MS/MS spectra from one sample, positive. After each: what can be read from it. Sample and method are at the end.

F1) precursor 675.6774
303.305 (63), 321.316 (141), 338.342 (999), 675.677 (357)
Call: Ion formula C44H87N2O2+; adduct and structure open. Class: Fatty Acyls. (p = 0.98). Retention 270 s.
Fragment ions: m/z 303.305 C22H39+ | m/z 321.316 C22H41O+ | m/z 338.342 C22H44NO+ | m/z 675.677 precursor

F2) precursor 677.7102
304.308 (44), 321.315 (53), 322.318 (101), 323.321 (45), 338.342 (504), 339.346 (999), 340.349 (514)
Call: Unassigned. Retention 275 s.

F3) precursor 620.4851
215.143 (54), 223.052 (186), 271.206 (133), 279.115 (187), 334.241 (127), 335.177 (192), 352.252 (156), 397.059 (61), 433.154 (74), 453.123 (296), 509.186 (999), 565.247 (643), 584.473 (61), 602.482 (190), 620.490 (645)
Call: Unknown. Retention 282 s.

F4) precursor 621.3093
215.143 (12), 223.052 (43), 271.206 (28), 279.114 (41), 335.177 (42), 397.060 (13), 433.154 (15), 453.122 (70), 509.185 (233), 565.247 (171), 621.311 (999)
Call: Ion C33H51O7P2+, likely [M+H]+ of C33H50O7P2; structure open. Class: Benzene and substituted derivatives. (p = 0.93). Retention 293 s.
Chance of each structure for C33H50O7P2 [M+H]+: CC(C)(C)c1ccc(OP2OCC3(CO2)COP(=O)(Oc2ccc(C(C)(C)C)cc2C(C)(C)C)OC3)c(C(C)(C)C)c1, p=0.30 | CC(C)(C)c1ccc(OP2(=O)OCC3(CO2)COP(=O)(c2ccc(C(C)(C)C)cc2C(C)(C)C)OC3)c(C(C)(C)C)c1 (in silico), p=0.04 | none of these, p=0.66
Fragment ions: m/z 215.143 C15H19O+ | m/z 223.052 C11H12O3P+ | m/z 271.206 C19H27O+ | m/z 397.060 C17H19O7P2+ | m/z 433.154 C19H31O7P2+ | m/z 453.122 C21H27O7P2+ | m/z 509.185 C25H35O7P2+ | m/z 565.247 C29H43O7P2+ | m/z 621.311 precursor

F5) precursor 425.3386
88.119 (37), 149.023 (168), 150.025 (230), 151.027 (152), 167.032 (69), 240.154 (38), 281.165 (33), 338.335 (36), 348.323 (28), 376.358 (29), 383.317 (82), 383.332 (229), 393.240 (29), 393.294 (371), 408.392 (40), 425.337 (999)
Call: Unknown. Retention 305 s.

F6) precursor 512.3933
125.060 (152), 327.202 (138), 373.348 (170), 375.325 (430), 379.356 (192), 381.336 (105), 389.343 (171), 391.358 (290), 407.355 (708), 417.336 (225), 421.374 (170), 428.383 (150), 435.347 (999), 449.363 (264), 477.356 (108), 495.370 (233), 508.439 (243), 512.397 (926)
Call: Ion C29H54NO6+, likely [M+NH4]+ of C29H50O6; structure open. (p = 0.92). Retention 306 s.
Fragment ions: m/z 125.060 C7H9O2+ | m/z 373.348 C26H45O+ | m/z 375.325 C25H43O2+ | m/z 379.356 C25H47O2+ | m/z 381.336 C24H45O3+ | m/z 389.343 C26H45O2+ | m/z 391.358 C26H47O2+ | m/z 407.355 C26H47O3+ | m/z 417.336 C27H45O3+ | m/z 435.347 C27H47O4+ | m/z 449.363 C28H49O4+ | m/z 477.356 C29H49O5+ | m/z 495.370 C29H51O6+ | m/z 512.397 precursor

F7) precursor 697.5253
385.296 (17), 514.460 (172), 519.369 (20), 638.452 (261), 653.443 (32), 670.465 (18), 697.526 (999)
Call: [M+Na]+ of SM 32:1;O2, C37H75N2O6P. (p = 0.94). Retention 308 s.
Fragment ions: m/z 638.452 C34H66NNaO6P+ | m/z 697.526 precursor

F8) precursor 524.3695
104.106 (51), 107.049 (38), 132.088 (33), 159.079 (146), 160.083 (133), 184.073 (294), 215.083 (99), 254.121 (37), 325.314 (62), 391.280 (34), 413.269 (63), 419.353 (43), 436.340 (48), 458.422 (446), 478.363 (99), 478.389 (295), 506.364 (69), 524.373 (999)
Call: Lipid: LPC 18:0 (C26H54NO7P, [M+H]+). Retention 318 s.
Fragment ions: m/z 104.106 C5H14NO+ | m/z 107.049 C7H7O+ | m/z 159.079 C11H11O+ | m/z 184.073 C5H15NO4P+ | m/z 215.083 C10H16O3P+ | m/z 413.269 C19H42O7P+ | m/z 478.363 C25H53NO5P+ | m/z 506.364 C26H53NO6P+ | m/z 524.373 precursor

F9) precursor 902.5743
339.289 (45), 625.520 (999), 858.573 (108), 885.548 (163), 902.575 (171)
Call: Ion C47H85NO13P+, likely [M+NH4]+ of C47H81O13P; structure open. Class: Glycerophospholipids. (p = 1.00). Retention 320 s.
Fragment ions: m/z 339.289 C21H39O3+ | m/z 885.548 C47H82O13P+ | m/z 902.575 precursor

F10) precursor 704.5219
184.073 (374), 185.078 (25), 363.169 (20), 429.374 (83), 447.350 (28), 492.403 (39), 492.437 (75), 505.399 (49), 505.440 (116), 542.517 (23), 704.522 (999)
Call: phosphatidylcholine; PC 30:1; C38H74NO8P; [M+H]+. Retention 332 s.
Fragment ions: m/z 184.073 C5H15NO4P+ | m/z 492.403 C30H54NO4+ | m/z 542.517 C33H68NO4+ | m/z 704.522 precursor

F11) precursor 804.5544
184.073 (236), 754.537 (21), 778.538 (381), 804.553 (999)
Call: [M+H]+ of PC 38:7, C46H78NO8P (rule-based lipid annotation). Retention 332 s.
Fragment ions: m/z 184.073 C5H15NO4P+ | m/z 754.537 C42H77NO8P+ | m/z 778.538 C44H77NO8P+ | m/z 804.553 precursor

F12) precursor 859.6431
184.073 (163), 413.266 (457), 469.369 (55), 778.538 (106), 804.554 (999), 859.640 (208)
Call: No confident match or formula. Retention 332 s.

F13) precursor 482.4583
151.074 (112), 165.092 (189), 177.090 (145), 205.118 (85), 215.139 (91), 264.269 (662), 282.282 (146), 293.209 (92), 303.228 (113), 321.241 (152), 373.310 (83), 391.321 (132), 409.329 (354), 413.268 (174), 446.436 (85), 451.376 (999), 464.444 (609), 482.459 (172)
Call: Lipid: Cer 18:1;O2/12:0 (C30H59NO3, [M+H]+). Retention 334 s.
Fragment ions: m/z 151.074 C9H11O2+ | m/z 165.092 C10H13O2+ | m/z 264.269 C18H34N+ | m/z 446.436 C30H56NO+ | m/z 464.444 C30H58NO2+ | m/z 482.459 precursor

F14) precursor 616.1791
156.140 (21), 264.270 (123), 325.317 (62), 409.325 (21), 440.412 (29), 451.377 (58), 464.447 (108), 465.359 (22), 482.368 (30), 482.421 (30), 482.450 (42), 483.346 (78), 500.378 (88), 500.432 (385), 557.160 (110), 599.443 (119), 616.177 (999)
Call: No annotation. Retention 334 s.

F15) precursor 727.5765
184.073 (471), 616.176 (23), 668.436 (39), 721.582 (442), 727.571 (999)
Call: SM 36:3;O2, C41H79N2O6P, [M+H]+; sphingomyelin by its class-specific fragments. Retention 334 s.
Fragment ions: m/z 184.073 C5H15NO4P+ | m/z 727.571 precursor

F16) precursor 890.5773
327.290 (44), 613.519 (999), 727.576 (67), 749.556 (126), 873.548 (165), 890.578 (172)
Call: Lipid: PI 37:4 (C46H81O13P, [M+NH4]+). Retention 335 s.
Fragment ions: m/z 327.290 C20H39O3+ | m/z 613.519 C40H69O4+ | m/z 727.576 C42H79O9+ | m/z 749.556 C44H77O9+ | m/z 873.548 C46H82O13P+ | m/z 890.578 precursor

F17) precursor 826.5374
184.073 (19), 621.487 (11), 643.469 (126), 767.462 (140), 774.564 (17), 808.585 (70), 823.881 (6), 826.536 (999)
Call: Ion C46H78NNaO8P+, likely [M+Na]+ of C46H78NO8P; structure open. Class: Glycerophospholipids. (p = 0.99). Retention 337 s.
Fragment ions: m/z 767.462 C43H69NaO8P+ | m/z 826.536 precursor

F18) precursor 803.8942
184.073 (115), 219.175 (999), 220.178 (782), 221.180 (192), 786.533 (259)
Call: Unassigned. Retention 342 s.

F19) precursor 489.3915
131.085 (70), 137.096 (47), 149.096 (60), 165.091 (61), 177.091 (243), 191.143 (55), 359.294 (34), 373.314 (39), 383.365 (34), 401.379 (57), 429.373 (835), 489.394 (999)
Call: Ion formula C31H53O4+; adduct and structure open. (p = 0.98). Retention 346 s.
Fragment ions: m/z 131.085 C10H11+ | m/z 137.096 C9H13O+ | m/z 149.096 C10H13O+ | m/z 165.091 C10H13O2+ | m/z 177.091 C11H13O2+ | m/z 191.143 C13H19O+ | m/z 359.294 C24H39O2+ | m/z 383.365 C28H47+ | m/z 401.379 C28H49O+ | m/z 429.373 C29H49O2+ | m/z 489.394 precursor

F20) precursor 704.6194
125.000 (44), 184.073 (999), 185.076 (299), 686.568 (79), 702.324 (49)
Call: Unknown. Retention 354 s.

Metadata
Sample origin: Mus musculus
Preparation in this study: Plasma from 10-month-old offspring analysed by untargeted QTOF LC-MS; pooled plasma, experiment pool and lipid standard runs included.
Time: 10 months
Treatment: maternal control diet plus BPA
Material: plasma
Project: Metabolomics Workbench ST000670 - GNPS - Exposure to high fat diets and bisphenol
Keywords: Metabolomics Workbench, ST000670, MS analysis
